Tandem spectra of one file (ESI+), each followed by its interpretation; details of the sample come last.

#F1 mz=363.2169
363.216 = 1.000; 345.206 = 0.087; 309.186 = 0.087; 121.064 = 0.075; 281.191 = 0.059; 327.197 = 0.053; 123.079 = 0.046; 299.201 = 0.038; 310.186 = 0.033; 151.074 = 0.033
C21H31O5+; most likely C21H30O5 as [M+H]+. No structure assigned. Likely class: Steroids and steroid derivatives. (p = 0.92). RT = 4.3 min.
Peak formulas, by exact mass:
  121.064 C8H9O+
  281.191 C20H25O+ (CH6O4 lost)
  299.201 C20H27O2+ (CH2O2 + H2O lost)
  309.186 C21H25O2+ (3 H2O lost)
  327.197 C21H27O3+ (2 H2O lost)
  345.206 C21H29O4+ (H2O lost)
  363.216 C21H31O5+ precursor
Structure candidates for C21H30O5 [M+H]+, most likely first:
  18-hydroxycorticosterone, CC12CCC(=O)C=C1CCC1C2C(O)CC2(CO)C(C(=O)CO)CCC12 24%
  CC12CCC(=O)C=C1CCC1C2C(O)CC2(C)C(C(O)C(=O)O)CCC12 12%
  CC12CCC(=O)C=C1CCC1C3CCC(O)(C(=O)CO)C3(C)CCC12O 11%
  Hydrocortisone, CC12CCC(=O)C=C1CCC1C2C(O)CC2(C)C1CCC2(O)C(=O)CO 9%
  6-Hydroxycorticosterone, CC12CCC(=O)C=C1C(O)CC1C2C(O)CC2(C)C(C(=O)CO)CCC12 6%
  something else 38%

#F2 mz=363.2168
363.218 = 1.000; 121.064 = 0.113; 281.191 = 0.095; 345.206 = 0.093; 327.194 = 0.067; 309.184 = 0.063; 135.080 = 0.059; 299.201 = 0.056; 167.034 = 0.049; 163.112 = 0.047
C21H31O5+; most likely C21H30O5 as [M+H]+. No structure assigned. Likely class: Steroids and steroid derivatives. (p = 0.90). RT = 4.3 min.
Peak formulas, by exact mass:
  121.064 C8H9O+
  135.080 C9H11O+
  163.112 C11H15O+
  167.034 C8H7O4+
  281.191 C20H25O+ (CH6O4 lost)
  299.201 C20H27O2+ (CH2O2 + H2O lost)
  309.184 C21H25O2+ (3 H2O lost)
  327.194 C21H27O3+ (2 H2O lost)
  345.206 C21H29O4+ (H2O lost)
  363.218 C21H31O5+ precursor
Structure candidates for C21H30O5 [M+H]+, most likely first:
  CC12CCC(=O)C=C1CCC1C2C(=O)CC2(C)C1CCC2(O)C(O)CO 20%
  18-hydroxycorticosterone, CC12CCC(=O)C=C1CCC1C2C(O)CC2(CO)C(C(=O)CO)CCC12 15%
  CC12CCC(=O)C=C1CCC1C2C(O)CC2(C)C(C(O)C(=O)O)CCC12 5%
  something else 60%

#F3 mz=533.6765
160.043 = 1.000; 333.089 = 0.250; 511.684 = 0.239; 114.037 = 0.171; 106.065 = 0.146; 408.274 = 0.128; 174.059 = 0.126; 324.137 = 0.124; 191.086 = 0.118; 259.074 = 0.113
No annotation. RT = 4.3 min

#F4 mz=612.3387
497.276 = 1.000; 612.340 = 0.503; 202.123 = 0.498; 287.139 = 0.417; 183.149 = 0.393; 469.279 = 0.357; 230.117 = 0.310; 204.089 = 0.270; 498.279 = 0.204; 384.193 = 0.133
C32H46N5O7+; most likely C32H45N5O7 as [M+H]+. No structure assigned. (p = 0.92). RT = 4.5 min.
Peak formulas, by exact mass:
  183.149 C10H19N2O+
  202.123 C13H16NO+
  204.089 C9H10N5O+
  230.117 C14H16NO2+
  287.139 C16H19N2O3+
  469.279 C26H37N4O4+
  497.276 C27H37N4O5+
  612.340 C32H46N5O7+ precursor

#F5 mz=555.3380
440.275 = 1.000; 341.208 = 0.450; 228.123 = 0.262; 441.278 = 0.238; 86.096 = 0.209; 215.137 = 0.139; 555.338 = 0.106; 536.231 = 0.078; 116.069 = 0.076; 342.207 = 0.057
C27H47N4O8+; most likely C27H46N4O8 as [M+H]+. No structure assigned. Likely class: Carboxylic acids and derivatives. (p = 0.93). RT = 4.6 min.
Peak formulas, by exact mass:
  86.096 C5H12N+
  228.123 C11H18NO4+
  341.208 C17H29N2O5+
  440.275 C22H38N3O6+
  555.338 C27H47N4O8+ precursor

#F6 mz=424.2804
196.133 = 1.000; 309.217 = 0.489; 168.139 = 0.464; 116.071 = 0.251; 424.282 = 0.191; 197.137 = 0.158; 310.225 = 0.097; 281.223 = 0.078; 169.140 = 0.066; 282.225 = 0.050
C22H38N3O5+; most likely C22H37N3O5 as [M+H]+. No structure assigned. (p = 0.94). RT = 4.7 min.
Peak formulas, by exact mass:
  116.071 C5H10NO2+
  168.139 C10H18NO+
  196.133 C11H18NO2+
  281.223 C16H29N2O2+
  309.217 C17H29N2O3+
  424.282 C22H38N3O5+ precursor

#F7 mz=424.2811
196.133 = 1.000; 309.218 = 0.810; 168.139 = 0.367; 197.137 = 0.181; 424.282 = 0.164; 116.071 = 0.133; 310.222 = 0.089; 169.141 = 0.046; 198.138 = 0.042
C22H38N3O5+; most likely C22H37N3O5 as [M+H]+. No structure assigned. (p = 0.94). RT = 4.7 min.
Peak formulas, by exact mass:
  116.071 C5H10NO2+
  168.139 C10H18NO+
  196.133 C11H18NO2+
  309.218 C17H29N2O3+
  424.282 C22H38N3O5+ precursor

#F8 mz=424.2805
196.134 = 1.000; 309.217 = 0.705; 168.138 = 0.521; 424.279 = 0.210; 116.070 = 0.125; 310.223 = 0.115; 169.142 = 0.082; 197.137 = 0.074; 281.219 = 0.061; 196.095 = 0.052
C22H38N3O5+; most likely C22H37N3O5 as [M+H]+. No structure assigned. (p = 0.95). RT = 4.7 min.
Peak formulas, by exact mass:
  116.070 C5H10NO2+
  168.138 C10H18NO+
  196.134 C11H18NO2+
  309.217 C17H29N2O3+
  424.279 C22H38N3O5+ precursor

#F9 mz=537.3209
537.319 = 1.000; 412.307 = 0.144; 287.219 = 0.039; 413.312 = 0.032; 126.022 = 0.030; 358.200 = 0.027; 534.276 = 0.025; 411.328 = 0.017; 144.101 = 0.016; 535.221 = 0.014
C25H49N2O8S+; most likely C25H48N2O8S as [M+H]+. No structure assigned. Likely class: Fatty Acyls. (p = 0.90). RT = 4.8 min.
Peak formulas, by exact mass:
  126.022 C2H8NO3S+
  144.101 C7H14NO2+
  358.200 C18H30O7+•
  412.307 C23H42NO5+
  537.319 C25H49N2O8S+ precursor
Structure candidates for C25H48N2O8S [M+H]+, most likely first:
  C[N+](C)(C)CC(CC(=O)[O-])OC(=O)CCCCCCCCCCCCCCC(=O)NCCS(=O)(=O)O (in silico) 19%
  something else 81%

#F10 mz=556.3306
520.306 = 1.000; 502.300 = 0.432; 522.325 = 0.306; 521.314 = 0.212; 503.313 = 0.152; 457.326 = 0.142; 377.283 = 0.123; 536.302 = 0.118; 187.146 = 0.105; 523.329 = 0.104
Composition C29H50NO7S+; not identified further. (p = 0.94). RT = 4.8 min.
Peak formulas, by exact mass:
  377.283 C27H37O+
  502.300 C29H44NO4S+ (3 H2O lost)
  520.306 C29H46NO5S+ (2 H2O lost)

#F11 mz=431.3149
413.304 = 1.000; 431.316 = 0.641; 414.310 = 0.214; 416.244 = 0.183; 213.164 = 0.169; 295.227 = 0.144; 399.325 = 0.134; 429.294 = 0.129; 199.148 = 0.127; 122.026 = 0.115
Composition C27H43O4+; not identified further. (p = 0.99). RT = 4.9 min.
Peak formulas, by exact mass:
  199.148 C15H19+
  213.164 C16H21+
  295.227 C18H31O3+
  413.304 C27H41O3+ (H2O lost)
  431.316 C27H43O4+ precursor

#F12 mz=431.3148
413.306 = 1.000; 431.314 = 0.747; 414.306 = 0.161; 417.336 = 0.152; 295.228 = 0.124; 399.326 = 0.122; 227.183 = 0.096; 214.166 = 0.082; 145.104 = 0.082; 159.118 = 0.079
Composition C27H43O4+; not identified further. (p = 0.99). RT = 4.9 min.
Peak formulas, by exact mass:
  295.228 C18H31O3+
  413.306 C27H41O3+ (H2O lost)
  431.314 C27H43O4+ precursor

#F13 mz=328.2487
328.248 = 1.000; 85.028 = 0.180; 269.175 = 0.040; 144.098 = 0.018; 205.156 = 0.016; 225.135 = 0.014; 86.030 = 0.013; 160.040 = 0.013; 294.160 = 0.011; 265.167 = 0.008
Composition C18H34NO4+; not identified further. (p = 0.92). RT = 5.1 min.
Peak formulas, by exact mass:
  85.028 C4H5O2+
  269.175 C15H25O4+ (C3H9N lost)
  328.248 C18H34NO4+ precursor

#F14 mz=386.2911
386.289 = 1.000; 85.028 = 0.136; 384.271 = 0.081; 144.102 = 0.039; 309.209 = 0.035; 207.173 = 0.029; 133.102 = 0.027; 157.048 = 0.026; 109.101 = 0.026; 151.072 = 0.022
Level 3: CAR 14:1;O | C21H39NO5 | [M+H]+. RT = 5.2 min.
Peak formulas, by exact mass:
  85.028 C4H5O2+
  109.101 C8H13+
  133.102 C10H13+
  144.102 C7H14NO2+
  207.173 C14H23O+
  386.289 C21H40NO5+ precursor

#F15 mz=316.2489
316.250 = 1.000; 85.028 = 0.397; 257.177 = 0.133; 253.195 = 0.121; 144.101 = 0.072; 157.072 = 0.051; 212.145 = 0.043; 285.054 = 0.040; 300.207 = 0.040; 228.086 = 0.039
Fragments are those of a acylcarnitine. Mass fits CAR 10:0, C17H33NO4, as [M+H]+. Branching and the place of the chain on the backbone are not determined. RT = 5.2 min.
Peak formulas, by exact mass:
  85.028 C4H5O2+
  144.101 C7H14NO2+
  316.250 C17H34NO4+ precursor

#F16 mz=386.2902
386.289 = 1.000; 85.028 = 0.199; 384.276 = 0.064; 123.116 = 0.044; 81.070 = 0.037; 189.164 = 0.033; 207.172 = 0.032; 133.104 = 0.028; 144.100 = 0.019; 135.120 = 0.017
Composition C21H40NO5+; not identified further. Likely class: Fatty Acyls. (p = 0.91). RT = 5.2 min.
Peak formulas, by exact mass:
  81.070 C6H9+
  85.028 C4H5O2+
  189.164 C14H21+
  386.289 C21H40NO5+ precursor

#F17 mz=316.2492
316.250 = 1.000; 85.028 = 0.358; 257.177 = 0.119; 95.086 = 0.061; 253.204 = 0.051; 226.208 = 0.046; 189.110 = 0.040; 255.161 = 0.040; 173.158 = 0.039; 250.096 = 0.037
Composition C17H34NO4+; not identified further. (p = 0.98). RT = 5.2 min.
Peak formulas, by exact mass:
  85.028 C4H5O2+
  95.086 C7H11+
  316.250 C17H34NO4+ precursor

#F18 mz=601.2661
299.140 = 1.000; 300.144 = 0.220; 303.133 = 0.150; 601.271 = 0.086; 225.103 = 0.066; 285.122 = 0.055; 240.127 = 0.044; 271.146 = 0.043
Composition C33H37N4O7+; not identified further. Likely class: Tetrapyrroles and derivatives. (p = 0.95). RT = 5.5 min.
Peak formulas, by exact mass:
  225.103 C14H13N2O+
  299.140 C17H19N2O3+
  303.133 C16H19N2O4+
  601.271 C33H37N4O7+ precursor

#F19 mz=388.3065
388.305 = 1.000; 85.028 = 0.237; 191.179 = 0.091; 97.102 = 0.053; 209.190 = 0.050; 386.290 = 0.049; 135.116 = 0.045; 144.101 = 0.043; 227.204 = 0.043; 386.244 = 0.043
Level 3: CAR 14:0;O | C21H41NO5 | [M+H]+. RT = 5.5 min.
Peak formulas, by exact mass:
  85.028 C4H5O2+
  97.102 C7H13+
  135.116 C10H15+
  144.101 C7H14NO2+
  191.179 C14H23+
  209.190 C14H25O+
  388.305 C21H42NO5+ precursor

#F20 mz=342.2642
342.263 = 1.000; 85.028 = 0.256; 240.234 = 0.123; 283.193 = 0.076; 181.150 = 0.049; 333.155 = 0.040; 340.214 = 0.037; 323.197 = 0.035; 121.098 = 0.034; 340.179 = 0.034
Level 3: CAR 12:1 | C19H35NO4 | [M+H]+. RT = 5.6 min.
Peak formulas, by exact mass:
  85.028 C4H5O2+
  342.263 C19H36NO4+ precursor

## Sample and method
Species: Mus musculus
Mass spectrometer: maXis
Preparation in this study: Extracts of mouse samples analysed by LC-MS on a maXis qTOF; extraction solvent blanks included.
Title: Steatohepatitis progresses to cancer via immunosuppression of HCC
Tags: HCC, NAFLD, NASH
